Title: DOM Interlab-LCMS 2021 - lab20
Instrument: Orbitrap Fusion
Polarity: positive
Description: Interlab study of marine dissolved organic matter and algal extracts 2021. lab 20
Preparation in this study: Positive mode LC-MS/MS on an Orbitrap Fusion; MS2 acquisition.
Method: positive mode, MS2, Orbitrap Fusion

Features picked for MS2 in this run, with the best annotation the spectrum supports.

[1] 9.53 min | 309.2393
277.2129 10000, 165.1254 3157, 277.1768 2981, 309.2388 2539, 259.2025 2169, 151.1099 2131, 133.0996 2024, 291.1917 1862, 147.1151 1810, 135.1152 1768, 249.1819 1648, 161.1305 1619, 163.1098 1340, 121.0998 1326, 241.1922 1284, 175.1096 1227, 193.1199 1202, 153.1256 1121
Ion formula C19H33O3+; adduct and structure open. Confidence 0.99.
Peaks:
121.0998 = C9H13+
133.0996 = C10H13+
135.1152 = C10H15+
147.1151 = C11H15+
151.1099 = C10H15O+
153.1256 = C10H17O+
161.1305 = C12H17+
163.1098 = C11H15O+
165.1254 = C11H17O+
193.1199 = C12H17O2+
241.1922 = C18H25+ (CH8O3 lost)
249.1819 = C16H25O2+ (C3H8O lost)
259.2025 = C18H27O+ (CH6O2 lost)
277.2129 = C18H29O2+ (CH4O lost)
309.2388 = C19H33O3+ (precursor)

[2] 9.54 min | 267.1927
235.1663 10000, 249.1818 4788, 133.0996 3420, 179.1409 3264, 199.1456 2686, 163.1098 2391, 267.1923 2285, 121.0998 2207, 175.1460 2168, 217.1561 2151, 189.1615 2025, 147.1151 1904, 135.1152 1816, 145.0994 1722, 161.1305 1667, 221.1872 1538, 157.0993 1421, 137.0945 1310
Ion formula C16H27O3+; adduct and structure open. Confidence 1.00.
Peaks:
121.0998 = C9H13+
133.0996 = C10H13+
135.1152 = C10H15+
137.0945 = C9H13O+
145.0994 = C11H13+
147.1151 = C11H15+
161.1305 = C12H17+
163.1098 = C11H15O+
175.1460 = C13H19+ (C3H8O3 lost)
179.1409 = C12H19O+ (C4H8O2 lost)
189.1615 = C14H21+ (C2H6O3 lost)
199.1456 = C15H19+ (CH8O3 lost)
217.1561 = C15H21O+ (CH6O2 lost)
221.1872 = C15H25O+ (CH2O2 lost)
235.1663 = C15H23O2+ (CH4O lost)
249.1818 = C16H25O2+ (H2O lost)
267.1923 = C16H27O3+ (precursor)

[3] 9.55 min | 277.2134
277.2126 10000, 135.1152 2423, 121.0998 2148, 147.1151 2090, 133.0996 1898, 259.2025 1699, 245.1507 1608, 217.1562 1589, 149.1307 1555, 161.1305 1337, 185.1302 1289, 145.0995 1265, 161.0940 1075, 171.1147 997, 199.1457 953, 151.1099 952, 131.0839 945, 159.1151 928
Ion formula C18H29O2+; adduct and structure open. Confidence 1.00.
Peaks:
121.0998 = C9H13+
131.0839 = C10H11+
133.0996 = C10H13+
135.1152 = C10H15+
145.0995 = C11H13+
147.1151 = C11H15+
149.1307 = C11H17+
151.1099 = C10H15O+
159.1151 = C12H15+
161.0940 = C11H13O+
161.1305 = C12H17+
199.1457 = C15H19+ (C3H10O2 lost)
217.1562 = C15H21O+ (C3H8O lost)
259.2025 = C18H27O+ (H2O lost)
277.2126 = C18H29O2+ (precursor)

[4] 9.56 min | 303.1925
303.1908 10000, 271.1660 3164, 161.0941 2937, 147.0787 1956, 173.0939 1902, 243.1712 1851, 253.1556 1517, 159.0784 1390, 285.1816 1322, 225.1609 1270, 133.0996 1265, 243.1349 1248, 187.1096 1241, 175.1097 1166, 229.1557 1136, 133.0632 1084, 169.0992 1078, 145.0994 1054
Ion formula C19H27O3+; adduct and structure open. Confidence 1.00.
Peaks:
133.0632 = C9H9O+
133.0996 = C10H13+
145.0994 = C11H13+
147.0787 = C10H11O+
159.0784 = C11H11O+
161.0941 = C11H13O+
169.0992 = C13H13+
173.0939 = C12H13O+
175.1097 = C12H15O+
187.1096 = C13H15O+
225.1609 = C17H21+ (C2H6O3 lost)
229.1557 = C16H21O+ (C3H6O2 lost)
243.1349 = C16H19O2+ (C3H8O lost)
243.1712 = C17H23O+ (C2H4O2 lost)
253.1556 = C18H21O+ (CH6O2 lost)
271.1660 = C18H23O2+ (CH4O lost)
285.1816 = C19H25O2+ (H2O lost)
303.1908 = C19H27O3+ (precursor)

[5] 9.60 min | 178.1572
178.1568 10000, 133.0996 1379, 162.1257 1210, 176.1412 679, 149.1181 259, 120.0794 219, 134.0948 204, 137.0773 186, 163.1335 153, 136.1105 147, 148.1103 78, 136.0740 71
Likely formula C12H19N ([M+H]+, ion C12H20N+). Likely class: Benzene and substituted derivatives. Confidence 0.98.
Ranked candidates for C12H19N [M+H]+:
2,6-Diisopropylaniline, CC(C)c1cccc(C(C)C)c1N: 31%
not listed: 69%
Peaks:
120.0794 = C8H10N+ (C4H10 lost)
133.0996 = C10H13+ (C2H7N lost)
134.0948 = C9H12N+ (C3H8 lost)
136.1105 = C9H14N+ (C3H6 lost)
148.1103 = C10H14N+ (C2H6 lost)
149.1181 = C10H15N+•
162.1257 = C11H16N+ (CH4 lost)
163.1335 = C11H17N+•
178.1568 = C12H20N+ (precursor)

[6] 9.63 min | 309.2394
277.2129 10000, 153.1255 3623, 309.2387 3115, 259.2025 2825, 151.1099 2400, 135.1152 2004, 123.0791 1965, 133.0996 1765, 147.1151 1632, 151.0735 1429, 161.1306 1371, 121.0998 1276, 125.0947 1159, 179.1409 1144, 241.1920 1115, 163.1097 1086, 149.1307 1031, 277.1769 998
Ion formula C19H33O3+; adduct and structure open. Likely class: Fatty Acyls. Confidence 1.00.
Peaks:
121.0998 = C9H13+
123.0791 = C8H11O+
125.0947 = C8H13O+
133.0996 = C10H13+
135.1152 = C10H15+
147.1151 = C11H15+
149.1307 = C11H17+
151.0735 = C9H11O2+
151.1099 = C10H15O+
153.1255 = C10H17O+
161.1306 = C12H17+
163.1097 = C11H15O+
179.1409 = C12H19O+
241.1920 = C18H25+ (CH8O3 lost)
259.2025 = C18H27O+ (CH6O2 lost)
277.2129 = C18H29O2+ (CH4O lost)
309.2387 = C19H33O3+ (precursor)

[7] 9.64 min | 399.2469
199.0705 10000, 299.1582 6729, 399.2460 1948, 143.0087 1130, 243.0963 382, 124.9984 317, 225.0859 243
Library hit: Tri(butoxyethyl)phosphate; C18H39O7P; [M+H]+; CCCCOCCOP(=O)(OCCOCCCC)OCCOCCCC. The spectrum does not separate it from CCCCOC(C)OP(=O)(OC(C)OCCCC)OC(C)OCCCC. Class: Organic phosphoric acids and derivatives.
Peaks:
124.9984 = C2H6O4P+
143.0087 = C2H8O5P+
199.0705 = C6H16O5P+
225.0859 = C8H18O5P+
243.0963 = C8H20O6P+
299.1582 = C12H28O6P+
399.2460 = C18H40O7P+ (precursor)

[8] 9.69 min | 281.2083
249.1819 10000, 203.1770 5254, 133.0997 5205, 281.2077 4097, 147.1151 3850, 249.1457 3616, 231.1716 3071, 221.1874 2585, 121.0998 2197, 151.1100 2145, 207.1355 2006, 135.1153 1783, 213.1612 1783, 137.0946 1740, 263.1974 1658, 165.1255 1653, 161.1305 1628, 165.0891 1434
Likely formula C17H28O3 ([M+H]+, ion C17H29O3+). Confidence 0.86.
Peaks:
121.0998 = C9H13+
133.0997 = C10H13+
135.1153 = C10H15+
137.0946 = C9H13O+
147.1151 = C11H15+
151.1100 = C10H15O+
161.1305 = C12H17+
165.0891 = C10H13O2+
165.1255 = C11H17O+
203.1770 = C15H23+ (C2H6O3 lost)
207.1355 = C13H19O2+ (C4H10O lost)
213.1612 = C16H21+ (CH8O3 lost)
221.1874 = C15H25O+ (C2H4O2 lost)
231.1716 = C16H23O+ (CH6O2 lost)
249.1819 = C16H25O2+ (CH4O lost)
263.1974 = C17H27O2+ (H2O lost)
281.2077 = C17H29O3+ (precursor)

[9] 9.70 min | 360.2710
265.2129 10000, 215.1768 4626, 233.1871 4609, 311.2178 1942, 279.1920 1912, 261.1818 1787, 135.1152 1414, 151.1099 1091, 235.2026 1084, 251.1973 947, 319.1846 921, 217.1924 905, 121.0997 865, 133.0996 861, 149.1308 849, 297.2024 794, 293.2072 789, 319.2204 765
Ion formula C19H38NO5+; adduct and structure open. Confidence 0.99.
Peaks:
121.0997 = C9H13+
133.0996 = C10H13+
135.1152 = C10H15+
149.1308 = C11H17+
151.1099 = C10H15O+
215.1768 = C16H23+
217.1924 = C16H25+
233.1871 = C16H25O+
235.2026 = C16H27O+
251.1973 = C16H27O2+
261.1818 = C17H25O2+ (C2H13NO3 lost)
265.2129 = C17H29O2+ (C2H9NO3 lost)
279.1920 = C17H27O3+ (C2H11NO2 lost)
293.2072 = C18H29O3+ (CH9NO2 lost)
297.2024 = C17H29O4+ (C2H9NO lost)
311.2178 = C18H31O4+ (CH7NO lost)

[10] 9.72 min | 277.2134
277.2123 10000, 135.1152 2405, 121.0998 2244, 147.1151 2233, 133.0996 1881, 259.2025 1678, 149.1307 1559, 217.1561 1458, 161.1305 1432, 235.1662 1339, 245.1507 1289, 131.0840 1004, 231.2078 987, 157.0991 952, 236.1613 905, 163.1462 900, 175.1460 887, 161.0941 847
Ion formula C18H29O2+; adduct and structure open. Confidence 1.00.
Peaks:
121.0998 = C9H13+
131.0840 = C10H11+
133.0996 = C10H13+
135.1152 = C10H15+
147.1151 = C11H15+
149.1307 = C11H17+
161.0941 = C11H13O+
161.1305 = C12H17+
163.1462 = C12H19+
175.1460 = C13H19+
217.1561 = C15H21O+ (C3H8O lost)
231.2078 = C17H27+ (CH2O2 lost)
235.1662 = C15H23O2+ (C3H6 lost)
259.2025 = C18H27O+ (H2O lost)
277.2123 = C18H29O2+ (precursor)

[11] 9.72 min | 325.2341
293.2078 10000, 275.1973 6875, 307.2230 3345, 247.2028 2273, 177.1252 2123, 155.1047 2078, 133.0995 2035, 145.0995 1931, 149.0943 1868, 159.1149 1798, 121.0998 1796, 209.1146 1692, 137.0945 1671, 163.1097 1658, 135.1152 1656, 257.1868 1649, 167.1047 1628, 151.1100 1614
Ion formula C19H33O4+; adduct and structure open. Confidence 1.00.
Peaks:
121.0998 = C9H13+
133.0995 = C10H13+
135.1152 = C10H15+
137.0945 = C9H13O+
145.0995 = C11H13+
149.0943 = C10H13O+
151.1100 = C10H15O+
155.1047 = C9H15O2+
159.1149 = C12H15+
163.1097 = C11H15O+
167.1047 = C10H15O2+
177.1252 = C12H17O+
209.1146 = C12H17O3+
247.2028 = C17H27O+ (C2H6O3 lost)
257.1868 = C18H25O+ (CH8O3 lost)
275.1973 = C18H27O2+ (CH6O2 lost)
293.2078 = C18H29O3+ (CH4O lost)
307.2230 = C19H31O3+ (H2O lost)

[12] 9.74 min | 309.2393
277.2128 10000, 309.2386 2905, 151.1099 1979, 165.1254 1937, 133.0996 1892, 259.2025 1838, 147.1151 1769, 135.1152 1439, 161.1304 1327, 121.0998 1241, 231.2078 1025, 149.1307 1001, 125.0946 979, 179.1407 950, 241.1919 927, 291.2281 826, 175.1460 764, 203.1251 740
Ion formula C19H33O3+; adduct and structure open. Likely class: Fatty Acyls. Confidence 1.00.
Peaks:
121.0998 = C9H13+
125.0946 = C8H13O+
133.0996 = C10H13+
135.1152 = C10H15+
147.1151 = C11H15+
149.1307 = C11H17+
151.1099 = C10H15O+
161.1304 = C12H17+
165.1254 = C11H17O+
175.1460 = C13H19+
179.1407 = C12H19O+
231.2078 = C17H27+ (C2H6O3 lost)
241.1919 = C18H25+ (CH8O3 lost)
259.2025 = C18H27O+ (CH6O2 lost)
277.2128 = C18H29O2+ (CH4O lost)
291.2281 = C19H31O2+ (H2O lost)
309.2386 = C19H33O3+ (precursor)

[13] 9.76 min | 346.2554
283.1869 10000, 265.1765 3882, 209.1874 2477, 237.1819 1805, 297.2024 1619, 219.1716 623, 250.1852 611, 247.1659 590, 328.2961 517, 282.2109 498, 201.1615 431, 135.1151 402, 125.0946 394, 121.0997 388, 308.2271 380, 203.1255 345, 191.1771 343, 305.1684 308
Likely formula C18H32O5 ([M+NH4]+, ion C18H36NO5+). Confidence 0.93.
Peaks:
135.1151 = C10H15+
201.1615 = C15H21+
209.1874 = C14H25O+
219.1716 = C15H23O+
237.1819 = C15H25O2+
247.1659 = C16H23O2+ (C2H13NO3 lost)
265.1765 = C16H25O3+ (C2H11NO2 lost)
283.1869 = C16H27O4+ (C2H9NO lost)
297.2024 = C17H29O4+ (CH7NO lost)

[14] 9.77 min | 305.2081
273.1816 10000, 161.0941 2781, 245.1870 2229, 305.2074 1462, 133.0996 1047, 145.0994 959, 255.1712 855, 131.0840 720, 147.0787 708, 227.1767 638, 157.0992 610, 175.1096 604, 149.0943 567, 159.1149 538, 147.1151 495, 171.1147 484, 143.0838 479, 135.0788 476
Ion formula C19H29O3+; adduct and structure open. Confidence 1.00.
Peaks:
131.0840 = C10H11+
133.0996 = C10H13+
135.0788 = C9H11O+
143.0838 = C11H11+
145.0994 = C11H13+
147.0787 = C10H11O+
147.1151 = C11H15+
149.0943 = C10H13O+
157.0992 = C12H13+
159.1149 = C12H15+
161.0941 = C11H13O+
171.1147 = C13H15+
175.1096 = C12H15O+
227.1767 = C17H23+ (C2H6O3 lost)
245.1870 = C17H25O+ (C2H4O2 lost)
255.1712 = C18H23O+ (CH6O2 lost)
273.1816 = C18H25O2+ (CH4O lost)
305.2074 = C19H29O3+ (precursor)

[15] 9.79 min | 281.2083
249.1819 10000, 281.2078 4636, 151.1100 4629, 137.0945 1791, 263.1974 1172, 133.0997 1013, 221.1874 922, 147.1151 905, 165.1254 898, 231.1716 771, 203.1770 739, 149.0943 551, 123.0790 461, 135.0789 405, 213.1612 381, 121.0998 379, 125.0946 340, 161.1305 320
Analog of Methyl jasmonate (CCC=CCC1C(=O)CCC1CC(=O)OC); mass difference +56.0626, +C4H8. Ion C17H29O3+, neutral C17H28O3. The formula is firmer than the structure.
Peaks:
121.0998 = C9H13+
123.0790 = C8H11O+
133.0997 = C10H13+
147.1151 = C11H15+
149.0943 = C10H13O+
151.1100 = C10H15O+
161.1305 = C12H17+
165.1254 = C11H17O+
203.1770 = C15H23+ (C2H6O3 lost)
221.1874 = C15H25O+ (C2H4O2 lost)
231.1716 = C16H23O+ (CH6O2 lost)
249.1819 = C16H25O2+ (CH4O lost)
263.1974 = C17H27O2+ (H2O lost)
281.2078 = C17H29O3+ (precursor)

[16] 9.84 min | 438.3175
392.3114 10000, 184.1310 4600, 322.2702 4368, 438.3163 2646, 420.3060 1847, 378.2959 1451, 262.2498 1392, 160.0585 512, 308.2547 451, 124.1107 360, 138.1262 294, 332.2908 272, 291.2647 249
Likely formula C25H43NO5 ([M+H]+, ion C25H44NO5+). Confidence 0.86.
Peaks:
160.0585 = C6H10NO4+
184.1310 = C10H18NO2+
262.2498 = C18H32N+
308.2547 = C19H34NO2+
322.2702 = C20H36NO2+
378.2959 = C23H40NO3+ (C2H4O2 lost)
392.3114 = C24H42NO3+ (CH2O2 lost)
420.3060 = C25H42NO4+ (H2O lost)
438.3163 = C25H44NO5+ (precursor)

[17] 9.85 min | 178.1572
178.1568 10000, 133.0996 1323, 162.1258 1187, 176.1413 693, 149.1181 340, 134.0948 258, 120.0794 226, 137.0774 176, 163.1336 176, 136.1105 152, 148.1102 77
Likely formula C12H19N ([M+H]+, ion C12H20N+). Likely class: Benzene and substituted derivatives. Confidence 0.98.
Ranked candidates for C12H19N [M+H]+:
2,6-Diisopropylaniline, CC(C)c1cccc(C(C)C)c1N: 31%
not listed: 69%
Peaks:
120.0794 = C8H10N+ (C4H10 lost)
133.0996 = C10H13+ (C2H7N lost)
134.0948 = C9H12N+ (C3H8 lost)
136.1105 = C9H14N+ (C3H6 lost)
148.1102 = C10H14N+ (C2H6 lost)
149.1181 = C10H15N+•
162.1258 = C11H16N+ (CH4 lost)
163.1336 = C11H17N+•
178.1568 = C12H20N+ (precursor)

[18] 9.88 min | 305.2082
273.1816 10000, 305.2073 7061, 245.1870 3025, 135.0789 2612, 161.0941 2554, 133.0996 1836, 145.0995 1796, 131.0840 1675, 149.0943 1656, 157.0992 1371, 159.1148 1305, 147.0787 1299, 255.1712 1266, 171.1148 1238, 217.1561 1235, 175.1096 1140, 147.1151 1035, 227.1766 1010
Ion formula C19H29O3+; adduct and structure open. Confidence 1.00.
Peaks:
131.0840 = C10H11+
133.0996 = C10H13+
135.0789 = C9H11O+
145.0995 = C11H13+
147.0787 = C10H11O+
147.1151 = C11H15+
149.0943 = C10H13O+
157.0992 = C12H13+
159.1148 = C12H15+
161.0941 = C11H13O+
171.1148 = C13H15+
175.1096 = C12H15O+
217.1561 = C15H21O+ (C4H8O2 lost)
227.1766 = C17H23+ (C2H6O3 lost)
245.1870 = C17H25O+ (C2H4O2 lost)
255.1712 = C18H23O+ (CH6O2 lost)
273.1816 = C18H25O2+ (CH4O lost)
305.2073 = C19H29O3+ (precursor)

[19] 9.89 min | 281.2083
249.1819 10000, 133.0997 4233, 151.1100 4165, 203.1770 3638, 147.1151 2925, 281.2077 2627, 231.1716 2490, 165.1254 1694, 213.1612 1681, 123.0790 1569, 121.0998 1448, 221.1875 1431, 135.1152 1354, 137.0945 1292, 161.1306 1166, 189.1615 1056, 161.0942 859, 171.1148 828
Ion formula C17H29O3+; adduct and structure open. Confidence 1.00.
Peaks:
121.0998 = C9H13+
123.0790 = C8H11O+
133.0997 = C10H13+
135.1152 = C10H15+
137.0945 = C9H13O+
147.1151 = C11H15+
151.1100 = C10H15O+
161.1306 = C12H17+
165.1254 = C11H17O+
189.1615 = C14H21+ (C3H8O3 lost)
203.1770 = C15H23+ (C2H6O3 lost)
213.1612 = C16H21+ (CH8O3 lost)
221.1875 = C15H25O+ (C2H4O2 lost)
231.1716 = C16H23O+ (CH6O2 lost)
249.1819 = C16H25O2+ (CH4O lost)
281.2077 = C17H29O3+ (precursor)

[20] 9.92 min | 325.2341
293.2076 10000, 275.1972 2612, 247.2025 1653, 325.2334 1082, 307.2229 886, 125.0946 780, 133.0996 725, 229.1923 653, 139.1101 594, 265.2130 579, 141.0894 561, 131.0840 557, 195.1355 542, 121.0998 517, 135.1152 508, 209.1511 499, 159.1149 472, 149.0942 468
Ion formula C19H33O4+; adduct and structure open. Confidence 1.00.
Peaks:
121.0998 = C9H13+
125.0946 = C8H13O+
131.0840 = C10H11+
133.0996 = C10H13+
135.1152 = C10H15+
139.1101 = C9H15O+
141.0894 = C8H13O2+
149.0942 = C10H13O+
159.1149 = C12H15+
195.1355 = C12H19O2+
209.1511 = C13H21O2+
229.1923 = C17H25+ (C2H8O4 lost)
247.2025 = C17H27O+ (C2H6O3 lost)
265.2130 = C17H29O2+ (C2H4O2 lost)
275.1972 = C18H27O2+ (CH6O2 lost)
293.2076 = C18H29O3+ (CH4O lost)
307.2229 = C19H31O3+ (H2O lost)
325.2334 = C19H33O4+ (precursor)

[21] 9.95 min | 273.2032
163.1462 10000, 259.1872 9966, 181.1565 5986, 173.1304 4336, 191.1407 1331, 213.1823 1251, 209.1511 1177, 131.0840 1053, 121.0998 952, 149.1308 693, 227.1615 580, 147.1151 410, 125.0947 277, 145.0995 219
Likely formula C15H28O4 ([M+H]+, ion C15H29O4+). Likely class: Fatty Acyls. Confidence 0.95.
Ranked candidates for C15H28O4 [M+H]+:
Dimethyl brassylate, COC(=O)CCCCCCCCCCCC(=O)OC: 15%
not listed: 85%
Peaks:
121.0998 = C9H13+
131.0840 = C10H11+
147.1151 = C11H15+
149.1308 = C11H17+
163.1462 = C12H19+
173.1304 = C13H17+
181.1565 = C12H21O+ (C3H8O3 lost)
191.1407 = C13H19O+ (C2H10O3 lost)
209.1511 = C13H21O2+ (C2H8O2 lost)
213.1823 = C13H25O2+ (C2H4O2 lost)
227.1615 = C13H23O3+ (C2H6O lost)
259.1872 = C14H27O4+ (CH2 lost)

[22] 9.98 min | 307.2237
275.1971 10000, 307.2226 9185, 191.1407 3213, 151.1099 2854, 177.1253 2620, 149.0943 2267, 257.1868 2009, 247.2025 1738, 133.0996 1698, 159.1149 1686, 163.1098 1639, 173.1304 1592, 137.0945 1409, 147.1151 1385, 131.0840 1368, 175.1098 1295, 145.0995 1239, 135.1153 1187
Ion formula C19H31O3+; adduct and structure open. Confidence 1.00.
Peaks:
131.0840 = C10H11+
133.0996 = C10H13+
135.1153 = C10H15+
137.0945 = C9H13O+
145.0995 = C11H13+
147.1151 = C11H15+
149.0943 = C10H13O+
151.1099 = C10H15O+
159.1149 = C12H15+
163.1098 = C11H15O+
173.1304 = C13H17+
175.1098 = C12H15O+
177.1253 = C12H17O+
191.1407 = C13H19O+
247.2025 = C17H27O+ (C2H4O2 lost)
257.1868 = C18H25O+ (CH6O2 lost)
275.1971 = C18H27O2+ (CH4O lost)
307.2226 = C19H31O3+ (precursor)

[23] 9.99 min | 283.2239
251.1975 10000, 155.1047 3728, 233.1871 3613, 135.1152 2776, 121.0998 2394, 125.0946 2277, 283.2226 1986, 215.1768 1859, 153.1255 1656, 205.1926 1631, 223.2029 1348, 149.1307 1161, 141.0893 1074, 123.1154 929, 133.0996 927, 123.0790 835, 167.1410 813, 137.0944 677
Ion formula C17H31O3+; adduct and structure open. Confidence 1.00.
Peaks:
121.0998 = C9H13+
123.0790 = C8H11O+
123.1154 = C9H15+
125.0946 = C8H13O+
133.0996 = C10H13+
135.1152 = C10H15+
137.0944 = C9H13O+
141.0893 = C8H13O2+
149.1307 = C11H17+
153.1255 = C10H17O+
155.1047 = C9H15O2+
167.1410 = C11H19O+
205.1926 = C15H25+ (C2H6O3 lost)
215.1768 = C16H23+ (CH8O3 lost)
223.2029 = C15H27O+ (C2H4O2 lost)
233.1871 = C16H25O+ (CH6O2 lost)
251.1975 = C16H27O2+ (CH4O lost)
283.2226 = C17H31O3+ (precursor)

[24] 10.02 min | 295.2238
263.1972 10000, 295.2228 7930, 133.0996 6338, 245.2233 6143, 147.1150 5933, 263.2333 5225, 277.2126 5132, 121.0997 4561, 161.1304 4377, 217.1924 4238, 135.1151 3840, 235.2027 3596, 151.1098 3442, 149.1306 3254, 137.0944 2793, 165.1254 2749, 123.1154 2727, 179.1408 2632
Ion formula C18H31O3+; adduct and structure open. Confidence 1.00.
Peaks:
121.0997 = C9H13+
123.1154 = C9H15+
133.0996 = C10H13+
135.1151 = C10H15+
137.0944 = C9H13O+
147.1150 = C11H15+
149.1306 = C11H17+
151.1098 = C10H15O+
161.1304 = C12H17+
165.1254 = C11H17O+
179.1408 = C12H19O+
217.1924 = C16H25+ (C2H6O3 lost)
235.2027 = C16H27O+ (C2H4O2 lost)
263.1972 = C17H27O2+ (CH4O lost)
277.2126 = C18H29O2+ (H2O lost)
295.2228 = C18H31O3+ (precursor)

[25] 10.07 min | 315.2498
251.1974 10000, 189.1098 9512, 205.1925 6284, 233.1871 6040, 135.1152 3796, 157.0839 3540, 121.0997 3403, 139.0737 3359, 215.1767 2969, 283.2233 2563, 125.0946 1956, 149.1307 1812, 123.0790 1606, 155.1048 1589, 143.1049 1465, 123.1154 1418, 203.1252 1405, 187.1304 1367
Likely formula C18H34O4 ([M+H]+, ion C18H35O4+). Likely class: Fatty Acyls. Confidence 0.99.
Peaks:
121.0997 = C9H13+
123.0790 = C8H11O+
123.1154 = C9H15+
125.0946 = C8H13O+
135.1152 = C10H15+
139.0737 = C8H11O2+
143.1049 = C8H15O2+
149.1307 = C11H17+
155.1048 = C9H15O2+
157.0839 = C8H13O3+
187.1304 = C10H19O3+
189.1098 = C9H17O4+
203.1252 = C10H19O4+
205.1925 = C15H25+
215.1767 = C16H23+
233.1871 = C16H25O+ (C2H10O3 lost)
251.1974 = C16H27O2+ (C2H8O2 lost)
283.2233 = C17H31O3+ (CH4O lost)

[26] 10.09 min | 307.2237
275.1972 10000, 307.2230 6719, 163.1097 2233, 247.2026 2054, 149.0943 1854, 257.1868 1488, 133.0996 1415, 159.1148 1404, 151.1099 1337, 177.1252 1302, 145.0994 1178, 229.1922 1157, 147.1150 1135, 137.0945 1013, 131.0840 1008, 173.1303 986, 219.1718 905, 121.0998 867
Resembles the [M+H]+ spectrum of 8-[3-oxo-2-[(E)-pent-2-enyl]cyclopenten-1-yl]octanoic acid (CCC=CCC1=C(CCCCCCCC(=O)O)CCC1=O, m/z 293.2111); the precursor differs by +CH2. Formula C19H30O3, [M+H]+. The formula is firmer than the structure.
Peaks:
121.0998 = C9H13+
131.0840 = C10H11+
133.0996 = C10H13+
137.0945 = C9H13O+
145.0994 = C11H13+
147.1150 = C11H15+
149.0943 = C10H13O+
151.1099 = C10H15O+
159.1148 = C12H15+
163.1097 = C11H15O+
173.1303 = C13H17+
177.1252 = C12H17O+
219.1718 = C15H23O+ (C4H8O2 lost)
247.2026 = C17H27O+ (C2H4O2 lost)
257.1868 = C18H25O+ (CH6O2 lost)
275.1972 = C18H27O2+ (CH4O lost)
307.2230 = C19H31O3+ (precursor)

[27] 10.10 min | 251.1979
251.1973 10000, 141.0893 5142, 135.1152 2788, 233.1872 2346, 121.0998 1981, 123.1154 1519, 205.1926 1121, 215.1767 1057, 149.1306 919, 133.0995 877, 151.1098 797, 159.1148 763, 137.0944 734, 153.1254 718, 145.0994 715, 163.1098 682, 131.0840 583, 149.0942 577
Ion formula C16H27O2+; adduct and structure open. Confidence 1.00.
Peaks:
121.0998 = C9H13+
123.1154 = C9H15+
131.0840 = C10H11+
133.0995 = C10H13+
135.1152 = C10H15+
137.0944 = C9H13O+
141.0893 = C8H13O2+
149.0942 = C10H13O+
149.1306 = C11H17+
151.1098 = C10H15O+
153.1254 = C10H17O+ (C6H10O lost)
163.1098 = C11H15O+ (C5H12O lost)
205.1926 = C15H25+ (CH2O2 lost)
215.1767 = C16H23+ (2 H2O lost)
233.1872 = C16H25O+ (H2O lost)
251.1973 = C16H27O2+ (precursor)

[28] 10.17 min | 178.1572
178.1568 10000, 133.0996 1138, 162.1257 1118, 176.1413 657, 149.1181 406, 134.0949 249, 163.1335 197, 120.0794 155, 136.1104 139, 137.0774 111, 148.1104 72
Likely formula C12H19N ([M+H]+, ion C12H20N+). Likely class: Benzene and substituted derivatives. Confidence 0.97.
Ranked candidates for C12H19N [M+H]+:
2,6-Diisopropylaniline, CC(C)c1cccc(C(C)C)c1N: 30%
not listed: 70%
Peaks:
120.0794 = C8H10N+ (C4H10 lost)
133.0996 = C10H13+ (C2H7N lost)
134.0949 = C9H12N+ (C3H8 lost)
136.1104 = C9H14N+ (C3H6 lost)
148.1104 = C10H14N+ (C2H6 lost)
149.1181 = C10H15N+•
162.1257 = C11H16N+ (CH4 lost)
163.1335 = C11H17N+•
178.1568 = C12H20N+ (precursor)

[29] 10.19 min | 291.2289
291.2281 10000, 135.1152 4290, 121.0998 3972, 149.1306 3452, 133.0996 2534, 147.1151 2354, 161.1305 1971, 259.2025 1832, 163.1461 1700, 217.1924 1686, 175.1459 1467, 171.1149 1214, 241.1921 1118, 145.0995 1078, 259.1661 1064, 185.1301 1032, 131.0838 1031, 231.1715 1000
Ion formula C19H31O2+; adduct and structure open. Confidence 1.00.
Peaks:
121.0998 = C9H13+
131.0838 = C10H11+
133.0996 = C10H13+
135.1152 = C10H15+
145.0995 = C11H13+
147.1151 = C11H15+
149.1306 = C11H17+
161.1305 = C12H17+
163.1461 = C12H19+
175.1459 = C13H19+
217.1924 = C16H25+ (C3H6O2 lost)
231.1715 = C16H23O+ (C3H8O lost)
241.1921 = C18H25+ (CH6O2 lost)
259.2025 = C18H27O+ (CH4O lost)
291.2281 = C19H31O2+ (precursor)
